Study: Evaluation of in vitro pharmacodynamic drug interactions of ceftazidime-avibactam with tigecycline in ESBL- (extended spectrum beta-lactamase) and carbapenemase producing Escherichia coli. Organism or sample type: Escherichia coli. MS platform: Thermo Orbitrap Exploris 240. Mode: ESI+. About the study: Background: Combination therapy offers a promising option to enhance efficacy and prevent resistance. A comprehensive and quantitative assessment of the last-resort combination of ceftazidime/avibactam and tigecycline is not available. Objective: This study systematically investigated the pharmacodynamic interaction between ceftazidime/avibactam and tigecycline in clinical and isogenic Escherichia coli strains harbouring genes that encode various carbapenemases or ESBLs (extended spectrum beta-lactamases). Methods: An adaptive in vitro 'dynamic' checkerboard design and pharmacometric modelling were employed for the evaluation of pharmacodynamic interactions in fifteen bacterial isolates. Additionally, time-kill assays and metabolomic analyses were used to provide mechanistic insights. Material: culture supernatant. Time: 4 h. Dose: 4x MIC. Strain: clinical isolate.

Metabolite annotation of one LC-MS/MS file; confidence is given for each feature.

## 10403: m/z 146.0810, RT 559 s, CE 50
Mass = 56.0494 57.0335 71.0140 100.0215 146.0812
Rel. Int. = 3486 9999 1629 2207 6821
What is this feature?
The ion is C6H12NO3+. Confidence 0.99.
Assigned peaks: 146.0812 = C6H12NO3+ (precursor); 57.0335 = C3H5O+ (loss of C3H7NO2); 56.0494 = C3H6N+ (loss of C3H6O3)

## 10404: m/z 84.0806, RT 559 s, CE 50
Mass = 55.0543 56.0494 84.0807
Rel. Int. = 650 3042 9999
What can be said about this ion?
The ion is C5H10N+. Confidence 1.00.
Assigned peaks: 84.0807 = C5H10N+ (precursor); 56.0494 = C3H6N+ (loss of C2H4); 55.0543 = C4H7+ (loss of CH3N)

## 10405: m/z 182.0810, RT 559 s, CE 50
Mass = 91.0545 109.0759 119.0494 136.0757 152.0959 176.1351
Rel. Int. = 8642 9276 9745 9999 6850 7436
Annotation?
Likely formula C9H11NO3 ([M+H]+, ion C9H12NO3+). Confidence 0.95.
Assigned peaks: 136.0757 = C8H10NO+ (loss of CH2O2); 119.0494 = C8H7O+ (loss of CH5NO2); 91.0545 = C7H7+ (loss of C2H5NO3)
Candidates for C9H11NO3 [M+H]+, with the chance of each: 37% 3-Hydroxyphenylalanine, NC(Cc1cccc(O)c1)C(=O)O; 3% Tyrosine, NC(Cc1ccc(O)cc1)C(=O)O; 60% something else

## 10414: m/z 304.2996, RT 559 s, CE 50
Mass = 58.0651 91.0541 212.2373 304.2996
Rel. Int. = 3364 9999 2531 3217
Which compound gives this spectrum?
[M]+ of C21H38N: Benzododecinium, CCCCCCCCCCCC[N+](C)(C)Cc1ccccc1, or an isomer much like it. Confidence 0.97.
Assigned peaks: 304.2996 = C21H38N+ (precursor); 212.2373 = C14H30N+ (loss of C7H8); 91.0541 = C7H7+; 58.0651 = C3H8N+
Candidates for C21H38N [M]+, with the chance of each: 97% Benzododecinium, CCCCCCCCCCCC[N+](C)(C)Cc1ccccc1; 3% something else

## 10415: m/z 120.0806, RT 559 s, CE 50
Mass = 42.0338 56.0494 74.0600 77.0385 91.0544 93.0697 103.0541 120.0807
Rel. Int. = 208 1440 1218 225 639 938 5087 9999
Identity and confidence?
The ion is C8H10N+. May be an in-source fragment. Confidence 1.00.
Assigned peaks: 120.0807 = C8H10N+ (precursor); 103.0541 = C8H7+ (loss of NH3); 93.0697 = C7H9+ (loss of HCN); 91.0544 = C7H7+ (loss of CH3N); 77.0385 = C6H5+ (loss of C2H5N); 56.0494 = C3H6N+ (loss of C5H4); 42.0338 = C2H4N+ (loss of C6H6)

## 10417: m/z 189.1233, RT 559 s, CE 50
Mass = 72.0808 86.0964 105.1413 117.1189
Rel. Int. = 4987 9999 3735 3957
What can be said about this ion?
The ion is C8H17N2O3+. Class: Carboxylic acids and derivatives. Confidence 0.99.
Assigned peaks: 86.0964 = C5H12N+ (loss of C3H5NO3); 72.0808 = C4H10N+ (loss of C4H7NO3)

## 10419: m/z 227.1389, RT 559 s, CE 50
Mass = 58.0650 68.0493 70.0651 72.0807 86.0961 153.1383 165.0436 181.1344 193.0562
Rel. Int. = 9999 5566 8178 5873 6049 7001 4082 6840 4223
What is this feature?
Likely formula C11H18N2O3 ([M+H]+, ion C11H19N2O3+). Confidence 0.95.
Assigned peaks: 181.1344 = C10H17N2O+ (loss of CH2O2); 153.1383 = C9H17N2+ (loss of C2H2O3); 86.0961 = C5H12N+ (loss of C6H7NO3); 72.0807 = C4H10N+ (loss of C7H9NO3); 70.0651 = C4H8N+ (loss of C7H11NO3); 68.0493 = C4H6N+ (loss of C7H13NO3); 58.0650 = C3H8N+ (loss of C8H11NO3)
Candidates for C11H18N2O3 [M+H]+, with the chance of each: 12% cyclo(L-Leu-L-4-Hyp), CC(C)CC1NC(=O)C2CC(O)CN2C1=O; 10% CC(C)CC1NC(=O)C2C(O)CCN2C1=O; 7% CCC(C)C1NC(=O)C2C(O)CCN2C1=O; 4% CCC(C)C1NC(=O)C2CCC(O)N2C1=O; 4% Staphyloamide A, CCC(C)C1NC(=O)C2(O)CCCN2C1=O; 63% something else

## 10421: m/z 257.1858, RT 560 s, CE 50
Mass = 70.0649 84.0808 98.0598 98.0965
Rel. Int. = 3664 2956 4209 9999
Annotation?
The ion is C13H25N2O3+. Confidence 0.97.
Assigned peaks: 98.0965 = C6H12N+ (loss of C7H13NO3); 98.0598 = C5H8NO+ (loss of C8H17NO2); 84.0808 = C5H10N+ (loss of C8H15NO3); 70.0649 = C4H8N+ (loss of C9H17NO3)
